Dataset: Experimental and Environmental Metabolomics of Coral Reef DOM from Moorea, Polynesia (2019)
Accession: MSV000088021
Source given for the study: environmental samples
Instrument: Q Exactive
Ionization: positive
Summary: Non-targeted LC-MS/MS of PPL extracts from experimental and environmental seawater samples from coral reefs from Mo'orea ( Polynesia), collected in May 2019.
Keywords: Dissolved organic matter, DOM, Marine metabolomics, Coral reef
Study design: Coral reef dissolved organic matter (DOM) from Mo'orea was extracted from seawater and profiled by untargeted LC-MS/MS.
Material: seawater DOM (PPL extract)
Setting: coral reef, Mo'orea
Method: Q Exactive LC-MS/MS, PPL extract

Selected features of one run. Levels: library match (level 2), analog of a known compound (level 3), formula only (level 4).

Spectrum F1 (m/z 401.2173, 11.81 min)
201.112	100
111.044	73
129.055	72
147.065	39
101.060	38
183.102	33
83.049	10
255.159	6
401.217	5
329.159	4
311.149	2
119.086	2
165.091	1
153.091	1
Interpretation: Ion formula C20H33O8+; adduct and structure open. Class: Carboxylic acids and derivatives. Estimated probability 1.00.

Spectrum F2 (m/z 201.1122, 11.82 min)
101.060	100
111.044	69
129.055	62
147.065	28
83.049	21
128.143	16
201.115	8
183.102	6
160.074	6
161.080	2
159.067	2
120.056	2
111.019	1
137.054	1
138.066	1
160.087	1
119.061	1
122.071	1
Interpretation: Fragment formulas: 111.044 C6H7O2+, 101.060 C5H9O2+. Ion formula C10H17O4+; adduct and structure open. Estimated probability 1.00.

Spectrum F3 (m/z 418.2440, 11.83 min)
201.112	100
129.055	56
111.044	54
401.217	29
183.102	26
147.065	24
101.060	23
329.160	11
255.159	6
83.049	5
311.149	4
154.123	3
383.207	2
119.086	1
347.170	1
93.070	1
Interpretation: The precursor loses H3N (ammonia) to 401.217. Formula C20H32O8, ion [M+NH4]+. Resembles (AA-BD)2 cylic (O=C1CCCCC(=O)OCCCCOC(=O)CCCCC(=O)OCCCCO1) but not peak for peak; possibly an isomer.

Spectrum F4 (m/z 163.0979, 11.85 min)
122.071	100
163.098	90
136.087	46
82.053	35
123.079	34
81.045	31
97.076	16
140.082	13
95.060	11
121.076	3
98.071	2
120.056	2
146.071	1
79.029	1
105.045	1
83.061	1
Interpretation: Assigned ions: 136.087 C7H10N3+, 122.071 C6H8N3+, 97.076 C5H9N2+, 95.060 C5H7N2+, 81.045 C4H5N2+. Ion formula C8H11N4+; adduct and structure open. Estimated probability 1.00.

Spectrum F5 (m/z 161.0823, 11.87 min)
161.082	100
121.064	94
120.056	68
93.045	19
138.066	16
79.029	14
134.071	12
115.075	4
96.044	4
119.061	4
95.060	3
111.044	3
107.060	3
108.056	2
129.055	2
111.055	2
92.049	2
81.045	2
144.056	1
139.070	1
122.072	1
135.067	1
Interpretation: Assigned ions: 120.056 C6H6N3+, 93.045 C5H5N2+. Ion formula C8H9N4+; adduct and structure open. Estimated probability 1.00.

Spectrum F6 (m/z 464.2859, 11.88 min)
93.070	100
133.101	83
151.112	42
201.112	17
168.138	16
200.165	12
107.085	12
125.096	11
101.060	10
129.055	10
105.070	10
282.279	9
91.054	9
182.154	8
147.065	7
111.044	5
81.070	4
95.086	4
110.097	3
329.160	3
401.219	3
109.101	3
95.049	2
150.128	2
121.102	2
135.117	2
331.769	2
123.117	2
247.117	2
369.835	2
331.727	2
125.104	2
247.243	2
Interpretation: C22H42NO9+; most likely C22H38O9 as [M+NH4]+. No structure assigned. Estimated probability 0.95.

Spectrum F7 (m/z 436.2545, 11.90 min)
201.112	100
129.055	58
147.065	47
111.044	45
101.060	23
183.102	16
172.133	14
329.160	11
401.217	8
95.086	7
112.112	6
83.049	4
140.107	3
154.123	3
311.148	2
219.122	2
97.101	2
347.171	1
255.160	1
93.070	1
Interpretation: Peaks explained: 401.217 C20H33O8+, 201.112 C10H17O4+, 183.102 C10H15O3+, 172.133 C9H18NO2+, 111.044 C6H7O2+, 101.060 C5H9O2+. (AA-BD)2 linear, O=C(O)CCCCC(=O)OCCCCOC(=O)CCCCC(=O)OCCCCO or a close isomer (C20H34O9, [M+NH4]+). Class: Hydroxy acids and derivatives. Estimated probability 0.99.
Possible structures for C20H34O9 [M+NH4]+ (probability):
(AA-BD)2 linear, O=C(O)CCCCC(=O)OCCCCOC(=O)CCCCC(=O)OCCCCO: 0.41
none of these: 0.59

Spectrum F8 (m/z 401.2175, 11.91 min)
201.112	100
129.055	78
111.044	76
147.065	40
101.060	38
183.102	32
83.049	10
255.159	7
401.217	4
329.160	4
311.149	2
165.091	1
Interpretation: Ion formula C20H33O8+; adduct and structure open. Class: Carboxylic acids and derivatives. Estimated probability 1.00.

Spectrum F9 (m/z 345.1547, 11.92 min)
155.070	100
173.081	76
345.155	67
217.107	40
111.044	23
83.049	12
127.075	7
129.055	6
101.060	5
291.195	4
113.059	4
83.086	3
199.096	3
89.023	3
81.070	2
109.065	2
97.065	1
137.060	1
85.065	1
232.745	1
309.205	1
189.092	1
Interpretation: Main product ions: 217.107 C10H17O5+, 173.081 C8H13O4+, 155.070 C8H11O3+, 111.044 C6H7O2+. Ion formula C16H25O8+; adduct and structure open. Estimated probability 0.99.

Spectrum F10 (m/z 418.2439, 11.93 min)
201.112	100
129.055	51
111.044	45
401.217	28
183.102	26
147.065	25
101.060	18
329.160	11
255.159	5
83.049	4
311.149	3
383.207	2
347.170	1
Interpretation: Fragment formulas: 401.217 C20H33O8+, 201.112 C10H17O4+, 183.102 C10H15O3+, 111.044 C6H7O2+. Formula C20H32O8, ion [M+NH4]+. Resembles (AA-BD)2 cylic (O=C1CCCCC(=O)OCCCCOC(=O)CCCCC(=O)OCCCCO1) but not peak for peak; possibly an isomer.

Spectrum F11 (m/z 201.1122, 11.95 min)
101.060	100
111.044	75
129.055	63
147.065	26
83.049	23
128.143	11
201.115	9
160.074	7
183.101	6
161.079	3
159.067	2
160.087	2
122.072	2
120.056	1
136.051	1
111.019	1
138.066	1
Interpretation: Peaks explained: 111.044 C6H7O2+, 101.060 C5H9O2+, 83.049 C5H7O+. Ion formula C10H17O4+; adduct and structure open. May be an in-source fragment. Estimated probability 1.00.

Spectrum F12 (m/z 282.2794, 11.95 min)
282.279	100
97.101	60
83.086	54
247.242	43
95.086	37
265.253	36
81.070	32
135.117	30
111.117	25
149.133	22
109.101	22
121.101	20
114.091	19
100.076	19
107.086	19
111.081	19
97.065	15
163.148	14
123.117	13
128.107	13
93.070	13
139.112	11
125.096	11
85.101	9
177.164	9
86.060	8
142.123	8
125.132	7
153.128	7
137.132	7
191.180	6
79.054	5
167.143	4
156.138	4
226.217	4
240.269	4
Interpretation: Fragment formulas: 247.242 C18H31+, 97.101 C7H13+, 83.086 C6H11+. Ion formula C18H36NO+; adduct and structure open. Class: Fatty Acyls. May be an in-source fragment. Estimated probability 1.00.

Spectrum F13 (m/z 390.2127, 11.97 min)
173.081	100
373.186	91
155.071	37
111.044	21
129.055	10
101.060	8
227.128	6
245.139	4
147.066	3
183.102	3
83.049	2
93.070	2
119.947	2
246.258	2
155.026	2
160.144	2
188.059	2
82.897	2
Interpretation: Fragment formulas: 373.186 C18H29O8+, 227.128 C12H19O4+, 173.081 C8H13O4+, 155.071 C8H11O3+, 111.044 C6H7O2+, 101.060 C5H9O2+. C18H32NO8+; most likely C18H28O8 as [M+NH4]+. No structure assigned. Estimated probability 1.00.
Possible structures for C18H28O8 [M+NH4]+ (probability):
O=C1CCCCC(=O)OCCOC(=O)CCCCC(=O)OCCCCO1 (in silico): 0.11
none of these: 0.89

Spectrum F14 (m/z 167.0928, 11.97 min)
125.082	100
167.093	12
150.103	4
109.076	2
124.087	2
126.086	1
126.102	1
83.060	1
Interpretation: C7H11N4O+; most likely C7H10N4O as [M+H]+. No structure assigned. Estimated probability 0.95.
Possible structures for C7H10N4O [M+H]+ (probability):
CC(=O)Nc1nc(C)nc(C)n1 (in silico): 0.06
CC(=O)Nc1nnc(C)c(C)n1 (in silico): 0.05
N-[6-(methylamino)pyrimidin-4-yl]acetamide, CNc1cc(NC(C)=O)ncn1: 0.04
none of these: 0.85

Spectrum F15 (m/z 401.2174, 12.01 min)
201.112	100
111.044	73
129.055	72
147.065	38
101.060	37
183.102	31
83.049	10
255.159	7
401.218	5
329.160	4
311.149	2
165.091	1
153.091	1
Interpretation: Assigned ions: 201.112 C10H17O4+, 111.044 C6H7O2+. Ion formula C20H33O8+; adduct and structure open. Class: Carboxylic acids and derivatives. Estimated probability 1.00.

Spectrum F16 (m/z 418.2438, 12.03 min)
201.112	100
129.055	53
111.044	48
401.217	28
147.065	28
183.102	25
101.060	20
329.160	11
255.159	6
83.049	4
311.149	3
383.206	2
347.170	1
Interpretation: Assigned ions: 201.112 C10H17O4+, 111.044 C6H7O2+. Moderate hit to (AA-BD)2 cylic, O=C1CCCCC(=O)OCCCCOC(=O)CCCCC(=O)OCCCCO1; C20H32O8 as [M+NH4]+. The formula is firmer than the structure.

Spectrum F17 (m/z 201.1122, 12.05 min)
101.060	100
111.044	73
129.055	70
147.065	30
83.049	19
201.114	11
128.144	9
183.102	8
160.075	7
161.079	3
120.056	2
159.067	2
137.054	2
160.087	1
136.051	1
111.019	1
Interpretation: Peaks explained: 183.102 C10H15O3+, 111.044 C6H7O2+, 101.060 C5H9O2+, 83.049 C5H7O+. Ion formula C10H17O4+; adduct and structure open. Estimated probability 1.00.

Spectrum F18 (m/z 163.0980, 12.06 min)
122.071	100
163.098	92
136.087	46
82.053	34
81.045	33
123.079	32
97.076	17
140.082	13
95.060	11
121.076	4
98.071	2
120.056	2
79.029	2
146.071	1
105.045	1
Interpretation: Fragment formulas: 136.087 C7H10N3+, 122.071 C6H8N3+. Ion formula C8H11N4+; adduct and structure open. Estimated probability 1.00.
